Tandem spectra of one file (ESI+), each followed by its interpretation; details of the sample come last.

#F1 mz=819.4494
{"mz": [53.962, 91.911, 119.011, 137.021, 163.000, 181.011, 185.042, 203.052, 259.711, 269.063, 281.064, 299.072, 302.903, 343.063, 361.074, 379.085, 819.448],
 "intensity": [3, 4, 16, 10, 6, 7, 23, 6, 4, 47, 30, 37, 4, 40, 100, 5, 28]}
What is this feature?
Likely formula C42H68O14 ([M+Na]+, ion C42H68NaO14+). Class: Prenol lipids. (p = 0.99). RT = 5.1 min.
Peak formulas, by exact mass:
  119.011 C5H4NaO2+
  137.021 C5H6NaO3+
  163.000 C6H4NaO4+
  181.011 C6H6NaO5+
  185.042 C6H10NaO5+
  203.052 C6H12NaO6+
  269.063 C10H14NaO7+
  343.063 C12H16NaO10+
  361.074 C12H18NaO11+
  379.085 C12H20NaO12+
  819.448 precursor
Candidates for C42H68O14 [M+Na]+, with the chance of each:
  Soyasaponin III, CC1(C)CC(O)C2(C)CCC3(C)C(=CCC4C5(C)CCC(OC6OC(C(=O)O)C(O)C(O)C6OC6OC(CO)C(O)C(O)C6O)C(C)(CO)C5CCC43C)C2C1, p=47%
  CC1(C)CCC2(CO)C(O)CC3(C)C(=CCC4C5(C)CCC(OC6OC(C(=O)O)C(O)C(O)C6OC6OC(CO)C(O)C(O)C6O)C(C)(C)C5CCC43C)C2C1, p=5%
  CC1(C)CCC2(C(=O)O)CCC3(C)C(CCC4C5(C)CCCC(C)(OC6OC(C(=O)O)C(O)C(O)C6OC6OC(CO)C(O)C(O)C6O)C5CCC43C)C2(C)C1, p=4%
  none of these, p=44%

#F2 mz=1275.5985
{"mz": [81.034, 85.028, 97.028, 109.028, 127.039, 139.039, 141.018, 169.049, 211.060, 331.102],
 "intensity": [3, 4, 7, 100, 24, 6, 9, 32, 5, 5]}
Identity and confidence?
The ion is C61H95O28+. Class: Organooxygen compounds. (p = 0.97). RT = 4.8 min.
Peak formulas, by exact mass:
  97.028 C5H5O2+
  109.028 C6H5O2+
  127.039 C6H7O3+
  139.039 C7H7O3+
  141.018 C6H5O4+
  169.049 C8H9O4+
  211.060 C10H11O5+
  331.102 C14H19O9+

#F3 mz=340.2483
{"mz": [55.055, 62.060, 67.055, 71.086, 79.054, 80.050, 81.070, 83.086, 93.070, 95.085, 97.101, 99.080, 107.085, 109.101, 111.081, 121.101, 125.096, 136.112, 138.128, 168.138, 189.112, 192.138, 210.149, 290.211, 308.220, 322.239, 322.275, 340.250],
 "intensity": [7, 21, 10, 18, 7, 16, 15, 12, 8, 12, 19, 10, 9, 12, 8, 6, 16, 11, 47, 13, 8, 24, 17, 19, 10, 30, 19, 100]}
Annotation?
The ion is C19H34NO4+. (p = 0.97). RT = 4.8 min.
Peak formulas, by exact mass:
  55.055 C4H7+
  62.060 C2H8NO+
  67.055 C5H7+
  71.086 C5H11+
  79.054 C6H7+
  80.050 C5H6N+
  81.070 C6H9+
  83.086 C6H11+
  93.070 C7H9+
  95.085 C7H11+
  97.101 C7H13+
  99.080 C6H11O+
  107.085 C8H11+
  109.101 C8H13+
  111.081 C7H11O+
  121.101 C9H13+
  125.096 C8H13O+
  136.112 C9H14N+
  138.128 C9H16N+
  168.138 C10H18NO+
  189.112 C9H17O4+
  192.138 C12H18NO+
  210.149 C12H20NO2+
  290.211 C18H28NO2+ (CH6O2 lost)
  322.239 C19H32NO3+ (H2O lost)
  340.250 precursor

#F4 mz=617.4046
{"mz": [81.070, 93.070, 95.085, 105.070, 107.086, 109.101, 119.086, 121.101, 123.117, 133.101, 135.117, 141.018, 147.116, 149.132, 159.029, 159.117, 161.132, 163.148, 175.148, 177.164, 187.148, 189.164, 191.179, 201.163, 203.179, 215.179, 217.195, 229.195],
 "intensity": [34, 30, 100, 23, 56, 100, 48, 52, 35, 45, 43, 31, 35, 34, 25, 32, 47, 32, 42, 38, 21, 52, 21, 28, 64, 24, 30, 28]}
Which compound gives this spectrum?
The ion is C36H57O8+. (p = 1.00). RT = 5.0 min.
Peak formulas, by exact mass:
  81.070 C6H9+
  93.070 C7H9+
  95.085 C7H11+
  105.070 C8H9+
  107.086 C8H11+
  109.101 C8H13+
  119.086 C9H11+
  121.101 C9H13+
  123.117 C9H15+
  133.101 C10H13+
  135.117 C10H15+
  141.018 C6H5O4+
  147.116 C11H15+
  149.132 C11H17+
  159.029 C6H7O5+
  159.117 C12H15+
  161.132 C12H17+
  163.148 C12H19+
  175.148 C13H19+
  177.164 C13H21+
  187.148 C14H19+
  189.164 C14H21+
  191.179 C14H23+
  201.163 C15H21+
  203.179 C15H23+
  215.179 C16H23+
  217.195 C16H25+
  229.195 C17H25+
Candidates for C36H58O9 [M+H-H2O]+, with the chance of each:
  soyasapogenol B 3-O-beta-glucuronide, CC1(C)CC(O)C2(C)CCC3(C)C(=CCC4C5(C)CCC(OC6OC(C(=O)O)C(O)C(O)C6O)C(C)(CO)C5CCC43C)C2C1, p=22%
  none of these, p=78%

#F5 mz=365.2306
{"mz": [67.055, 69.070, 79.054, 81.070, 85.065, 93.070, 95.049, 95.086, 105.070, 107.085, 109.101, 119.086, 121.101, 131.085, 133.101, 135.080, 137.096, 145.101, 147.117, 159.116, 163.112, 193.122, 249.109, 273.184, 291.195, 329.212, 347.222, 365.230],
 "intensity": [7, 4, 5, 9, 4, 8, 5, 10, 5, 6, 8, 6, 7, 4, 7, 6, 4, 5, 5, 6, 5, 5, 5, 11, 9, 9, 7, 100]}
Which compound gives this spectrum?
The ion is C21H33O5+. (p = 1.00). RT = 5.2 min.
Peak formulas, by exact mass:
  67.055 C5H7+
  69.070 C5H9+
  79.054 C6H7+
  81.070 C6H9+
  85.065 C5H9O+
  93.070 C7H9+
  95.049 C6H7O+
  95.086 C7H11+
  105.070 C8H9+
  107.085 C8H11+
  109.101 C8H13+
  119.086 C9H11+
  121.101 C9H13+
  131.085 C10H11+
  133.101 C10H13+
  135.080 C9H11O+
  137.096 C9H13O+
  145.101 C11H13+
  147.117 C11H15+
  159.116 C12H15+
  163.112 C11H15O+
  193.122 C12H17O2+
  273.184 C18H25O2+ (C3H8O3 lost)
  291.195 C18H27O3+ (C3H6O2 lost)
  329.212 C21H29O3+ (2 H2O lost)
  347.222 C21H31O4+ (H2O lost)
  365.230 precursor

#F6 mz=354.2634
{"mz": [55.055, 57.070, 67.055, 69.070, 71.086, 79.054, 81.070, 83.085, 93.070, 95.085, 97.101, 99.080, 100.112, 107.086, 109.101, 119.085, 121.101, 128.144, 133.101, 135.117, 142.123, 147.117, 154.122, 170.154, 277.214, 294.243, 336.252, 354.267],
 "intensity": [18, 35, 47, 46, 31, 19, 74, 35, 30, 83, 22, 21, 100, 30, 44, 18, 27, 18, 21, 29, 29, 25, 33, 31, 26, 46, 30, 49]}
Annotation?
The ion is C20H36NO4+. (p = 1.00). RT = 5.5 min.
Peak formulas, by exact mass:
  55.055 C4H7+
  57.070 C4H9+
  67.055 C5H7+
  69.070 C5H9+
  71.086 C5H11+
  79.054 C6H7+
  81.070 C6H9+
  83.085 C6H11+
  93.070 C7H9+
  95.085 C7H11+
  97.101 C7H13+
  99.080 C6H11O+
  107.086 C8H11+
  109.101 C8H13+
  119.085 C9H11+
  121.101 C9H13+
  133.101 C10H13+
  135.117 C10H15+
  147.117 C11H15+
  154.122 C9H16NO+
  170.154 C10H20NO+
  294.243 C18H32NO2+ (C2H4O2 lost)
  336.252 C20H34NO3+ (H2O lost)
  354.267 precursor

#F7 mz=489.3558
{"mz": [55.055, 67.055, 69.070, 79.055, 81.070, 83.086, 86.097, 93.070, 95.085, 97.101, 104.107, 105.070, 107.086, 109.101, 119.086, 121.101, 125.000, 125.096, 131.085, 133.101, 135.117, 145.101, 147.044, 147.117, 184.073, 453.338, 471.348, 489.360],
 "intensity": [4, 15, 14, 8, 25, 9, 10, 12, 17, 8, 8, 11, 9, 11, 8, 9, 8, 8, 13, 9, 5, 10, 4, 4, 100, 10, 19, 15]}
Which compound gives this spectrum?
Precursor ion composition C30H49O5+; no structure assigned. RT = 5.7 min.
Peak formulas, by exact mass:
  55.055 C4H7+
  67.055 C5H7+
  69.070 C5H9+
  79.055 C6H7+
  81.070 C6H9+
  83.086 C6H11+
  93.070 C7H9+
  95.085 C7H11+
  97.101 C7H13+
  105.070 C8H9+
  107.086 C8H11+
  109.101 C8H13+
  119.086 C9H11+
  121.101 C9H13+
  125.096 C8H13O+
  131.085 C10H11+
  133.101 C10H13+
  135.117 C10H15+
  145.101 C11H13+
  184.073 C9H12O4+•
  471.348 C30H47O4+ (H2O lost)
  489.360 precursor

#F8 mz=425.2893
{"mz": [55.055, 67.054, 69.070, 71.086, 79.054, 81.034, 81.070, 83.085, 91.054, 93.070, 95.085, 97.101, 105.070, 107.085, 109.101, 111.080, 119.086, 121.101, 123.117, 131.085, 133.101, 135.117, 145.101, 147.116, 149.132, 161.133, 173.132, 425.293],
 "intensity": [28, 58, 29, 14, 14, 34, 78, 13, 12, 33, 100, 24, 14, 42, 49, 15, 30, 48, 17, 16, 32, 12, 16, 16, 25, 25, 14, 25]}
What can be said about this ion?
The ion is C24H41O6+. (p = 1.00). RT = 5.8 min.
Peak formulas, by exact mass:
  55.055 C4H7+
  67.054 C5H7+
  69.070 C5H9+
  71.086 C5H11+
  79.054 C6H7+
  81.034 C5H5O+
  81.070 C6H9+
  83.085 C6H11+
  91.054 C7H7+
  93.070 C7H9+
  95.085 C7H11+
  97.101 C7H13+
  105.070 C8H9+
  107.085 C8H11+
  109.101 C8H13+
  111.080 C7H11O+
  119.086 C9H11+
  121.101 C9H13+
  123.117 C9H15+
  131.085 C10H11+
  133.101 C10H13+
  135.117 C10H15+
  145.101 C11H13+
  147.116 C11H15+
  149.132 C11H17+
  161.133 C12H17+
  173.132 C13H17+
  425.293 precursor

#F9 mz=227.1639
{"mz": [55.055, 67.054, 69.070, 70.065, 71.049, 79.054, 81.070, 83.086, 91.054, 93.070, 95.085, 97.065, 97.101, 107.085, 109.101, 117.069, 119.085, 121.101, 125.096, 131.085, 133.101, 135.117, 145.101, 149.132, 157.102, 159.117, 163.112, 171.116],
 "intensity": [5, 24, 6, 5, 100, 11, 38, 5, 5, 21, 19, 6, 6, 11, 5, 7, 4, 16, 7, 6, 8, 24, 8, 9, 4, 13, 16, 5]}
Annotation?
The ion is C13H23O3+. (p = 1.00). RT = 4.9 min.
Peak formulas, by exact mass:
  55.055 C4H7+
  67.054 C5H7+
  69.070 C5H9+
  71.049 C4H7O+
  79.054 C6H7+
  81.070 C6H9+
  83.086 C6H11+
  91.054 C7H7+
  93.070 C7H9+
  95.085 C7H11+
  97.065 C6H9O+
  97.101 C7H13+
  107.085 C8H11+
  109.101 C8H13+
  117.069 C9H9+
  119.085 C9H11+
  121.101 C9H13+
  125.096 C8H13O+
  131.085 C10H11+ (C3H12O3 lost)
  133.101 C10H13+ (C3H10O3 lost)
  135.117 C10H15+ (C3H8O3 lost)
  145.101 C11H13+ (C2H10O3 lost)
  149.132 C11H17+ (C2H6O3 lost)
  157.102 C12H13+ (CH10O3 lost)
  159.117 C12H15+ (CH8O3 lost)
  163.112 C11H15O+ (C2H8O2 lost)

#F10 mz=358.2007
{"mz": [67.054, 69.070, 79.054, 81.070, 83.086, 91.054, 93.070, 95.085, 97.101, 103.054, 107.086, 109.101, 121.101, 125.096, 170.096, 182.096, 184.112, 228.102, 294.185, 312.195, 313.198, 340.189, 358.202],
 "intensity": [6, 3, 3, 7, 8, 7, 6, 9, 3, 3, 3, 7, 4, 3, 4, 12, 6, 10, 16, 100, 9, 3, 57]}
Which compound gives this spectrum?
The ion is C21H28NO4+. (p = 0.99). RT = 5.5 min.
Peak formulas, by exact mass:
  67.054 C5H7+
  81.070 C6H9+
  83.086 C6H11+
  91.054 C7H7+
  93.070 C7H9+
  95.085 C7H11+
  109.101 C8H13+
  182.096 C13H12N+
  184.112 C13H14N+
  228.102 C14H14NO2+
  294.185 C20H24NO+ (CH2O2 + H2O lost)
  312.195 C20H26NO2+ (CH2O2 lost)
  358.202 precursor

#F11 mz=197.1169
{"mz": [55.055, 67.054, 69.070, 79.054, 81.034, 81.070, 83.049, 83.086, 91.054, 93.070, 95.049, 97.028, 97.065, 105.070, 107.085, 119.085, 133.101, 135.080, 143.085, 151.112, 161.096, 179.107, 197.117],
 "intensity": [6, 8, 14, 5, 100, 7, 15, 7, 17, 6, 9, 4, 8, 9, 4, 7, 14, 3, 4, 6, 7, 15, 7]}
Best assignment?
Level 3: related to the [M+H-H2O]+ ion of Dihydrojasmonic Acid, CCCCCC1C(=O)CCC1CC(=O)O, with +O -CH2 (+1.9793 Da). That gives C11H17O3+. The scaffold is a hypothesis. RT = 5.8 min.
Peak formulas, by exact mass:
  55.055 C4H7+
  67.054 C5H7+
  69.070 C5H9+
  79.054 C6H7+
  81.034 C5H5O+
  81.070 C6H9+
  83.049 C5H7O+
  83.086 C6H11+
  91.054 C7H7+
  93.070 C7H9+
  95.049 C6H7O+
  97.028 C5H5O2+
  97.065 C6H9O+
  105.070 C8H9+ (C3H8O3 lost)
  107.085 C8H11+ (C3H6O3 lost)
  119.085 C9H11+ (C2H6O3 lost)
  133.101 C10H13+ (CH2O2 + H2O lost)
  135.080 C9H11O+ (C2H6O2 lost)
  151.112 C10H15O+ (CH2O2 lost)
  161.096 C11H13O+ (2 H2O lost)
  179.107 C11H15O2+ (H2O lost)
  197.117 precursor

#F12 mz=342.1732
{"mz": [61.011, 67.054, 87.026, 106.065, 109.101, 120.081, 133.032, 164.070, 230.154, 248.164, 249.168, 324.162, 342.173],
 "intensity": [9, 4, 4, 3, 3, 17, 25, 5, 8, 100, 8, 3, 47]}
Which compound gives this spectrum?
Ion formula probably C17H28NO4S+. (p = 0.59). RT = 5.2 min.
Peak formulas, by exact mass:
  61.011 C2H5S+
  87.026 C4H7S+
  120.081 C8H10N+
  133.032 C5H9O2S+
  164.070 C9H10NO2+
  230.154 C15H20NO+
  248.164 C15H22NO2+ (C2H6O2S lost)
  342.173 precursor

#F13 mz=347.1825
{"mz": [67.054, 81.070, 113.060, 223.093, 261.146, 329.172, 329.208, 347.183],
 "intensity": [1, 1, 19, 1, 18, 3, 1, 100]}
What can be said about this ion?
Likely formula C18H28O5 ([M+Na]+, ion C18H28NaO5+). (p = 0.98). RT = 4.9 min.
Peak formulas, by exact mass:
  81.070 C6H9+
  113.060 C6H9O2+
  261.146 C14H22NaO3+ (C4H6O2 lost)
  329.172 C18H26NaO4+ (H2O lost)
  347.183 precursor

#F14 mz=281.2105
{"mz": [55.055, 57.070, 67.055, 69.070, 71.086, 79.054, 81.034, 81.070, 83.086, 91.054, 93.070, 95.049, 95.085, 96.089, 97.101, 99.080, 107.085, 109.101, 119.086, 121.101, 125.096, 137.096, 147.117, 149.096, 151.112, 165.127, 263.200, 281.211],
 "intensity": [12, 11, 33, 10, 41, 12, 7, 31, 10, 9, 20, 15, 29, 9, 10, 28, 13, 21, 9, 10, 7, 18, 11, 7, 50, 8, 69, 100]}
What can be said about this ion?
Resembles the [M+H-H2O]+ spectrum of FA 18:3;O2 (m/z 293.2111); the precursor differs by -C. Ion formula C17H29O3+. The link is tentative. RT = 5.7 min.
Peak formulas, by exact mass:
  55.055 C4H7+
  57.070 C4H9+
  67.055 C5H7+
  69.070 C5H9+
  71.086 C5H11+
  79.054 C6H7+
  81.034 C5H5O+
  81.070 C6H9+
  83.086 C6H11+
  91.054 C7H7+
  93.070 C7H9+
  95.049 C6H7O+
  95.085 C7H11+
  97.101 C7H13+
  99.080 C6H11O+
  107.085 C8H11+
  109.101 C8H13+
  119.086 C9H11+
  121.101 C9H13+
  125.096 C8H13O+
  137.096 C9H13O+
  147.117 C11H15+
  149.096 C10H13O+
  151.112 C10H15O+
  165.127 C11H17O+
  263.200 C17H27O2+ (H2O lost)
  281.211 precursor

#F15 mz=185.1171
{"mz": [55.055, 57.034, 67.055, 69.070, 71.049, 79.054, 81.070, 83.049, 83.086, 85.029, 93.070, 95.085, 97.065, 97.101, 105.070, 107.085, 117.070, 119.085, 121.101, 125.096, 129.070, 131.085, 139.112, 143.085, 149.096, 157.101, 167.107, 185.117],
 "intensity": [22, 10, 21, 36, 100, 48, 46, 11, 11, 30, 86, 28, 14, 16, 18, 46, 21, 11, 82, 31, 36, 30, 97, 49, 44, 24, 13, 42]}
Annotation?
Likely formula C10H16O3 ([M+H]+, ion C10H17O3+). (p = 0.75). RT = 5.4 min.
Peak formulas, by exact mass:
  55.055 C4H7+
  57.034 C3H5O+
  67.055 C5H7+
  69.070 C5H9+
  71.049 C4H7O+
  79.054 C6H7+
  81.070 C6H9+
  83.049 C5H7O+
  83.086 C6H11+
  85.029 C4H5O2+
  93.070 C7H9+ (C3H8O3 lost)
  95.085 C7H11+ (C3H6O3 lost)
  97.065 C6H9O+ (C4H8O2 lost)
  97.101 C7H13+ (C3H4O3 lost)
  105.070 C8H9+ (C2H8O3 lost)
  107.085 C8H11+ (C2H6O3 lost)
  117.070 C9H9+ (CH8O3 lost)
  119.085 C9H11+ (CH6O3 lost)
  121.101 C9H13+ (CH2O2 + H2O lost)
  125.096 C8H13O+ (C2H4O2 lost)
  131.085 C10H11+ (3 H2O lost)
  139.112 C9H15O+ (CH2O2 lost)
  149.096 C10H13O+ (2 H2O lost)
  167.107 C10H15O2+ (H2O lost)
  185.117 precursor

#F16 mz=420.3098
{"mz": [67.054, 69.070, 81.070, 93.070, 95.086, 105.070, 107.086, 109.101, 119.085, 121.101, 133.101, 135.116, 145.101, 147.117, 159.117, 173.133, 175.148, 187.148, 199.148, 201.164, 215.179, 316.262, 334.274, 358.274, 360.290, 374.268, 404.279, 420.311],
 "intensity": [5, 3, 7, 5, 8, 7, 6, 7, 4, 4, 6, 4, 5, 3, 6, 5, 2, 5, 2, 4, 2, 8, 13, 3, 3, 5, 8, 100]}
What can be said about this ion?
The ion is C25H42NO4+. (p = 1.00). RT = 5.1 min.
Peak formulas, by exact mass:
  67.054 C5H7+
  69.070 C5H9+
  81.070 C6H9+
  93.070 C7H9+
  95.086 C7H11+
  105.070 C8H9+
  107.086 C8H11+
  109.101 C8H13+
  119.085 C9H11+
  121.101 C9H13+
  133.101 C10H13+
  135.116 C10H15+
  145.101 C11H13+
  147.117 C11H15+
  159.117 C12H15+
  173.133 C13H17+
  175.148 C13H19+
  187.148 C14H19+
  199.148 C15H19+
  201.164 C15H21+
  215.179 C16H23+
  316.262 C21H34NO+
  334.274 C21H36NO2+ (C4H6O2 lost)
  358.274 C23H36NO2+ (C2H6O2 lost)
  360.290 C23H38NO2+ (C2H4O2 lost)
  374.268 C23H36NO3+ (C2H6O lost)
  404.279 C24H38NO4+ (CH4 lost)
  420.311 precursor

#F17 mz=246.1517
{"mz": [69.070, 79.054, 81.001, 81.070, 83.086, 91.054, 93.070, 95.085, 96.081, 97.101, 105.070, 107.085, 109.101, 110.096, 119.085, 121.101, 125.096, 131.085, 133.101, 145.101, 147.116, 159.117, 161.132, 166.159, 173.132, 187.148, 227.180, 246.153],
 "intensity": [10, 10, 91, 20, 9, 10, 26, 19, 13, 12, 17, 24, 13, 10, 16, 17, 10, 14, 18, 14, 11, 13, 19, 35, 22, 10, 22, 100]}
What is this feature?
Likely formula C12H23NO2S ([M+H]+, ion C12H24NO2S+). (p = 0.97). RT = 4.8 min.
Peak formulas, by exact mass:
  69.070 C5H9+
  79.054 C6H7+
  81.001 CH5O2S+
  81.070 C6H9+
  83.086 C6H11+
  91.054 C7H7+
  93.070 C7H9+
  95.085 C7H11+
  96.081 C6H10N+
  97.101 C7H13+
  105.070 C8H9+
  107.085 C8H11+
  109.101 C8H13+
  110.096 C7H12N+
  119.085 C9H11+
  121.101 C9H13+
  125.096 C8H13O+
  131.085 C10H11+
  133.101 C10H13+
  145.101 C11H13+
  147.116 C11H15+ (CH9NO2S lost)
  159.117 C12H15+ (H9NO2S lost)
  161.132 C12H17+ (H7NO2S lost)
  166.159 C11H20N+ (CH4O2S lost)
  246.153 precursor
Candidates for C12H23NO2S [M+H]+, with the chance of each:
  CS(=O)(=O)CCCCCCCCCCC#N (in silico), p=19%
  none of these, p=81%

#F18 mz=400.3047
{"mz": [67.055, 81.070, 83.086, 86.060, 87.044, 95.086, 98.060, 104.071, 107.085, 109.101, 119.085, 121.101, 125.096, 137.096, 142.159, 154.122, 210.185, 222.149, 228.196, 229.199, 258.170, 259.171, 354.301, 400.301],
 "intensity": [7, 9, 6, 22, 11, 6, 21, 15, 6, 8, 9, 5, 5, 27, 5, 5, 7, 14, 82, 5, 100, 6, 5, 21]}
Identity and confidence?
Ion formula probably C22H42NO5+. (p = 0.70). RT = 4.7 min.
Peak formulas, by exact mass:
  67.055 C5H7+
  81.070 C6H9+
  83.086 C6H11+
  86.060 C4H8NO+
  87.044 C4H7O2+
  95.086 C7H11+
  98.060 C5H8NO+
  104.071 C4H10NO2+
  107.085 C8H11+
  109.101 C8H13+
  119.085 C9H11+
  121.101 C9H13+
  125.096 C8H13O+
  137.096 C9H13O+
  142.159 C9H20N+
  154.122 C9H16NO+
  210.185 C13H24NO+
  228.196 C13H26NO2+
  258.170 C13H24NO4+
  354.301 C21H40NO3+ (CH2O2 lost)
  400.301 precursor

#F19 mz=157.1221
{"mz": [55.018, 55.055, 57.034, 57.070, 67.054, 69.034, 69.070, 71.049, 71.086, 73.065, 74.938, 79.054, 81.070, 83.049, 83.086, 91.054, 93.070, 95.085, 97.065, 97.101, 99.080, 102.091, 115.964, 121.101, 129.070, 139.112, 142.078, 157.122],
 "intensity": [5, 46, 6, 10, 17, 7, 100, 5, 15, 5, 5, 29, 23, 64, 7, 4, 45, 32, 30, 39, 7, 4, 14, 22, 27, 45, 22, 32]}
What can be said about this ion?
Likely formula C9H16O2 ([M+H]+, ion C9H17O2+). (p = 0.90). RT = 4.7 min.
Peak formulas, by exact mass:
  55.018 C3H3O+
  55.055 C4H7+
  57.034 C3H5O+
  57.070 C4H9+
  67.054 C5H7+ (C4H10O2 lost)
  69.034 C4H5O+ (C5H12O lost)
  69.070 C5H9+ (C4H8O2 lost)
  71.049 C4H7O+ (C5H10O lost)
  71.086 C5H11+ (C4H6O2 lost)
  73.065 C4H9O+ (C5H8O lost)
  79.054 C6H7+ (C3H10O2 lost)
  81.070 C6H9+ (C3H8O2 lost)
  83.049 C5H7O+ (C4H10O lost)
  83.086 C6H11+ (C3H6O2 lost)
  91.054 C7H7+ (C2H10O2 lost)
  93.070 C7H9+ (C2H8O2 lost)
  95.085 C7H11+ (C2H6O2 lost)
  97.065 C6H9O+ (C3H8O lost)
  97.101 C7H13+ (C2H4O2 lost)
  99.080 C6H11O+ (C3H6O lost)
  121.101 C9H13+ (2 H2O lost)
  139.112 C9H15O+ (H2O lost)
  157.122 precursor
Candidates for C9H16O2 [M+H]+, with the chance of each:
  Delta-nonalactone, CCCCC1CCCC(=O)O1, p=23%
  -Nonanolactone, CCCCCC1CCC(=O)O1, p=14%
  3-Methyl-4-octanolide, CCCCC1OC(=O)CC1C, p=5%
  4-Hydroxynonenal, CCCCCC(O)C=CC=O, p=3%
  none of these, p=55%

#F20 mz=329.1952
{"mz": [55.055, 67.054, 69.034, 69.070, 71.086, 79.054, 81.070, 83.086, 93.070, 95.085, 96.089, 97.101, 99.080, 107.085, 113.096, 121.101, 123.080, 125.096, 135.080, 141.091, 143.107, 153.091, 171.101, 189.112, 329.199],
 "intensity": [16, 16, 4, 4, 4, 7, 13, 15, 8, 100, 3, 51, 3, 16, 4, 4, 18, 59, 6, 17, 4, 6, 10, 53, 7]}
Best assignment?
The ion is C17H29O6+. (p = 0.97). RT = 4.8 min.
Peak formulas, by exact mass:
  55.055 C4H7+
  67.054 C5H7+
  69.034 C4H5O+
  69.070 C5H9+
  79.054 C6H7+
  81.070 C6H9+
  83.086 C6H11+
  93.070 C7H9+
  95.085 C7H11+
  97.101 C7H13+
  107.085 C8H11+
  113.096 C7H13O+
  123.080 C8H11O+
  125.096 C8H13O+
  135.080 C9H11O+
  141.091 C8H13O2+
  153.091 C9H13O2+
  171.101 C9H15O3+
  189.112 C9H17O4+
  329.199 precursor

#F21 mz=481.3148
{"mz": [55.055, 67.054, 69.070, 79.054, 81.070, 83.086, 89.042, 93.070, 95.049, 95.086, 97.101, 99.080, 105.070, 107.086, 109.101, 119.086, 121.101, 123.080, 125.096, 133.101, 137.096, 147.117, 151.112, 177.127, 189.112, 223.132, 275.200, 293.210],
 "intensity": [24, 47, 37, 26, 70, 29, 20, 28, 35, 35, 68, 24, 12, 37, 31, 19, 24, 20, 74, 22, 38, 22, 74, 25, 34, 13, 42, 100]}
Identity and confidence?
The ion is C27H45O7+. (p = 0.97). RT = 4.9 min.
Peak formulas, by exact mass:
  55.055 C4H7+
  67.054 C5H7+
  69.070 C5H9+
  79.054 C6H7+
  81.070 C6H9+
  83.086 C6H11+
  93.070 C7H9+
  95.049 C6H7O+
  95.086 C7H11+
  97.101 C7H13+
  99.080 C6H11O+
  105.070 C8H9+
  107.086 C8H11+
  109.101 C8H13+
  119.086 C9H11+
  121.101 C9H13+
  123.080 C8H11O+
  125.096 C8H13O+
  133.101 C10H13+
  137.096 C9H13O+
  147.117 C11H15+
  151.112 C10H15O+
  177.127 C12H17O+
  189.112 C9H17O4+
  223.132 C13H19O3+
  275.200 C18H27O2+
  293.210 C18H29O3+

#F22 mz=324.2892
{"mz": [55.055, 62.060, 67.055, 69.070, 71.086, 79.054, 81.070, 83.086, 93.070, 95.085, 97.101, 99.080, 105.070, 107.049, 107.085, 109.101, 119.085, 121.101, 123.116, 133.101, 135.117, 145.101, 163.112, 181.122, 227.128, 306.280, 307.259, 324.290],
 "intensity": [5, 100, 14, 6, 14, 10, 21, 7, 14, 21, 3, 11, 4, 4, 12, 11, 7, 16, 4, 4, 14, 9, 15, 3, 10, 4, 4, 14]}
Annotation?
Lipid: NAE 18:2 (C20H37NO2, [M+H]+). RT = 5.8 min.
Peak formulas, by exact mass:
  55.055 C4H7+
  62.060 C2H8NO+
  67.055 C5H7+
  69.070 C5H9+
  71.086 C5H11+
  79.054 C6H7+
  81.070 C6H9+
  83.086 C6H11+
  93.070 C7H9+
  95.085 C7H11+
  99.080 C6H11O+
  107.085 C8H11+
  109.101 C8H13+
  119.085 C9H11+
  121.101 C9H13+
  133.101 C10H13+
  135.117 C10H15+
  145.101 C11H13+
  163.112 C11H15O+
  324.290 precursor

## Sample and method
Source given for the study: C57BL/6N
Instrument: Q Exactive
This injection: material: control food; extract: methanol-water (1:1); time: pre sleep deprivation; latitude and longitude as deposited: 42.06 N, 87.67 W; method: C18 reverse phase, positive mode, Q Exactive
Study: ONR Primary - Stool
